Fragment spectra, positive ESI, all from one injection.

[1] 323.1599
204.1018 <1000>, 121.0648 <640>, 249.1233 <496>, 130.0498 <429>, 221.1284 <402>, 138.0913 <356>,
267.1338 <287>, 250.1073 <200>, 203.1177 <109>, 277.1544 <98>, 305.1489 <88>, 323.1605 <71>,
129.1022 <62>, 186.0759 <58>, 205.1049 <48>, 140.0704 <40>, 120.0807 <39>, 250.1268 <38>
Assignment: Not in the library, but it fragments like a known compound (CC(=O)NC(CCC(=O)O)C(=O)NCCc1ccc(O)cc1) offset by +14.0157 = +CH2. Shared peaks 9, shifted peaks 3. Formula C16H22N2O5, [M+H]+. Likely change: one more CH2 (methylated form or homolog). The link is tentative. RT 139 s.
Peaks: m/z 323.1605 C16H23N2O5+ precursor; m/z 277.1544 C15H21N2O3+; m/z 267.1338 C13H19N2O4+; m/z 250.1073 C13H16NO4+; m/z 249.1233 C13H17N2O3+; m/z 221.1284 C12H17N2O2+; m/z 204.1018 C12H14NO2+; m/z 203.1177 C12H15N2O+; m/z 186.0759 C8H12NO4+; m/z 140.0704 C7H10NO2+; m/z 138.0913 C8H12NO+; m/z 130.0498 C5H8NO3+; m/z 121.0648 C8H9O+

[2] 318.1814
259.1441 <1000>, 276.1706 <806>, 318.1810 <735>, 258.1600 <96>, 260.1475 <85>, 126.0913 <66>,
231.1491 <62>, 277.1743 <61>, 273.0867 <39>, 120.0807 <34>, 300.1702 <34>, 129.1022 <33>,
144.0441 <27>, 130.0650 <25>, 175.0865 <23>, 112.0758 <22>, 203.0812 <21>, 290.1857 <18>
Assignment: Likely formula C17H23N3O3 ([M+H]+, ion C17H24N3O3+). Class: Carboxylic acids and derivatives. RT 146 s.
Peaks: m/z 318.1810 C17H24N3O3+ precursor; m/z 276.1706 C15H22N3O2+; m/z 259.1441 C15H19N2O2+; m/z 258.1600 C15H20N3O+; m/z 231.1491 C14H19N2O+; m/z 126.0913 C7H12NO+
Ranked candidates for C17H23N3O3 [M+H]+: CC(=O)NCCCCC1NC(=O)C(Cc2ccccc2)NC1=O (in silico), p=0.17; something else, p=0.83

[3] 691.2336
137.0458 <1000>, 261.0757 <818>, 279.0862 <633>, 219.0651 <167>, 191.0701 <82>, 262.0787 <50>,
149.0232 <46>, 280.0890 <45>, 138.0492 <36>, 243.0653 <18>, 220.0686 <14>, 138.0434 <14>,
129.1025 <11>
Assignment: No confident match or formula. RT 152 s.

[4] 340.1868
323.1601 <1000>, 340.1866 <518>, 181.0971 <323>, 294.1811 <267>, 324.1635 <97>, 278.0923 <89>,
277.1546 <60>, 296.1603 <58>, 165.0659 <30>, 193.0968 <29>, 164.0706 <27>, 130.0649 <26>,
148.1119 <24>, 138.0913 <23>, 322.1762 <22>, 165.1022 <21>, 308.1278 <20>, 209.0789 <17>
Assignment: Likely formula C16H25N3O5 ([M+H]+, ion C16H26N3O5+). RT 206 s.
Peaks: m/z 340.1866 C16H26N3O5+ precursor; m/z 323.1601 C16H23N2O5+; m/z 296.1603 C14H22N3O4+; m/z 294.1811 C15H24N3O3+; m/z 277.1546 C15H21N2O3+; m/z 181.0971 C9H13N2O2+

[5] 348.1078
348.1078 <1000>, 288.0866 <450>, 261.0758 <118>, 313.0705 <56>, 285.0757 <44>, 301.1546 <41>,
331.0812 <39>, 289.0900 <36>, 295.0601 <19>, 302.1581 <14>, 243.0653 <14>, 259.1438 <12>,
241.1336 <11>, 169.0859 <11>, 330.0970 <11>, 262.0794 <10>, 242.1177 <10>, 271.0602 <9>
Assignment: Tentative composition C17H18NO7+. RT 208 s.
Peaks: m/z 348.1078 C17H18NO7+ precursor; m/z 331.0812 C17H15O7+; m/z 313.0705 C17H13O6+; m/z 295.0601 C17H11O5+; m/z 288.0866 C15H14NO5+; m/z 285.0757 C16H13O5+; m/z 261.0758 C14H13O5+

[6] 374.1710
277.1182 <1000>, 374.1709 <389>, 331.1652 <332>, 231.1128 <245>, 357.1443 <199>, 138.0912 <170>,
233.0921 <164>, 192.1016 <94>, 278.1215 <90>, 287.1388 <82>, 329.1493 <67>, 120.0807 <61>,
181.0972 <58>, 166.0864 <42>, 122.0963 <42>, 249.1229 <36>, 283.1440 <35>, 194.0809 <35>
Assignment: Likely formula C19H23N3O5 ([M+H]+, ion C19H24N3O5+). RT 212 s.
Peaks: m/z 374.1709 C19H24N3O5+ precursor; m/z 357.1443 C19H21N2O5+; m/z 331.1652 C18H23N2O4+; m/z 329.1493 C18H21N2O4+; m/z 287.1388 C16H19N2O3+; m/z 277.1182 C14H17N2O4+; m/z 233.0921 C12H13N2O3+; m/z 231.1128 C13H15N2O2+; m/z 192.1016 C11H14NO2+; m/z 181.0972 C9H13N2O2+; m/z 166.0864 C9H12NO2+; m/z 138.0912 C8H12NO+; m/z 122.0963 C8H12N+; m/z 120.0807 C8H10N+

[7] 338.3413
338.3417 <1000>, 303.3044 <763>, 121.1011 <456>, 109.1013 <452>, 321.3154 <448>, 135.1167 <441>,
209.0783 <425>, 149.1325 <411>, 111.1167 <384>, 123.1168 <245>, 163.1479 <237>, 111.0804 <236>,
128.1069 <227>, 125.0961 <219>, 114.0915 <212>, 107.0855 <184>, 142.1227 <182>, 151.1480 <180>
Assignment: C22H43NO, [M+H]+: FA 22:1 amide or an isomer (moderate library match). Class: fatty acid amide. RT 505 s.
Peaks: m/z 338.3417 C22H44NO+ precursor; m/z 321.3154 C22H41O+; m/z 303.3044 C22H39+; m/z 163.1479 C12H19+; m/z 149.1325 C11H17+; m/z 142.1227 C8H16NO+; m/z 135.1167 C10H15+; m/z 128.1069 C7H14NO+; m/z 125.0961 C8H13O+; m/z 123.1168 C9H15+; m/z 121.1011 C9H13+; m/z 114.0915 C6H12NO+; m/z 111.1167 C8H15+; m/z 109.1013 C8H13+; m/z 107.0855 C8H11+

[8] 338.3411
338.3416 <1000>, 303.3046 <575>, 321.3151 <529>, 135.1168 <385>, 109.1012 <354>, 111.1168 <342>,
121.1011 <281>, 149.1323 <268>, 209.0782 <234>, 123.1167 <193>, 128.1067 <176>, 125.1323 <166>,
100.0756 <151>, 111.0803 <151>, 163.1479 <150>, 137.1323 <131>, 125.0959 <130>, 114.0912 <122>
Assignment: C22H43NO, [M+H]+: FA 22:1 amide or an isomer (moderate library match). (fatty acid amide). RT 515 s.
Peaks: m/z 338.3416 C22H44NO+ precursor; m/z 321.3151 C22H41O+; m/z 303.3046 C22H39+; m/z 163.1479 C12H19+; m/z 149.1323 C11H17+; m/z 137.1323 C10H17+; m/z 135.1168 C10H15+; m/z 128.1067 C7H14NO+; m/z 125.1323 C9H17+; m/z 123.1167 C9H15+; m/z 121.1011 C9H13+; m/z 114.0912 C6H12NO+; m/z 111.1168 C8H15+; m/z 109.1012 C8H13+

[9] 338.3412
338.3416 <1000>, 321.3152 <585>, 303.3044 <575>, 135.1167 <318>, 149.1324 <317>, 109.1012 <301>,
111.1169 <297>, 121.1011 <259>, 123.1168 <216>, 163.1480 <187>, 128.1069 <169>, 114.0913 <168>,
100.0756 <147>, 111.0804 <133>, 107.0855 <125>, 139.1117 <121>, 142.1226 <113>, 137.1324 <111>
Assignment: FA 22:1 amide, C22H43NO, [M+H]+ (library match). Belongs to fatty acid amide. RT 536 s.
Peaks: m/z 338.3416 C22H44NO+ precursor; m/z 321.3152 C22H41O+; m/z 303.3044 C22H39+; m/z 163.1480 C12H19+; m/z 149.1324 C11H17+; m/z 142.1226 C8H16NO+; m/z 139.1117 C9H15O+; m/z 137.1324 C10H17+; m/z 135.1167 C10H15+; m/z 128.1069 C7H14NO+; m/z 123.1168 C9H15+; m/z 121.1011 C9H13+; m/z 114.0913 C6H12NO+; m/z 111.1169 C8H15+; m/z 109.1012 C8H13+

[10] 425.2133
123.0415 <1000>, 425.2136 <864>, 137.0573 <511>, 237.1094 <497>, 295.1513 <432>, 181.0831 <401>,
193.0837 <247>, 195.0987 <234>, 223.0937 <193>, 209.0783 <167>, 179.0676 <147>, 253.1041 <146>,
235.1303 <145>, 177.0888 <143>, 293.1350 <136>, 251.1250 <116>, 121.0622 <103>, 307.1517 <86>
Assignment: Likely formula C20H34O8 ([M+Na]+, ion C20H34NaO8+). RT 630 s.
Peaks: m/z 425.2136 C20H34NaO8+ precursor; m/z 307.1517 C15H24NaO5+; m/z 295.1513 C14H24NaO5+; m/z 293.1350 C14H22NaO5+; m/z 253.1041 C11H18NaO5+; m/z 251.1250 C12H20NaO4+; m/z 237.1094 C11H18NaO4+; m/z 235.1303 C12H20NaO3+; m/z 223.0937 C10H16NaO4+; m/z 209.0783 C9H14NaO4+; m/z 195.0987 C9H16NaO3+; m/z 193.0837 C9H14NaO3+; m/z 181.0831 C8H14NaO3+; m/z 179.0676 C8H12NaO3+; m/z 177.0888 C9H14NaO2+; m/z 137.0573 C6H10NaO2+; m/z 123.0415 C5H8NaO2+; m/z 121.0622 C6H10NaO+

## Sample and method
Sample origin: Streptomyces sp.
Instrument: Q Exactive
Sample: extract: methanol; medium: ISP-2 agar; time: 14 days; method: C18 reversed phase, positive mode DDA, Q Exactive; material: culture extract
Project: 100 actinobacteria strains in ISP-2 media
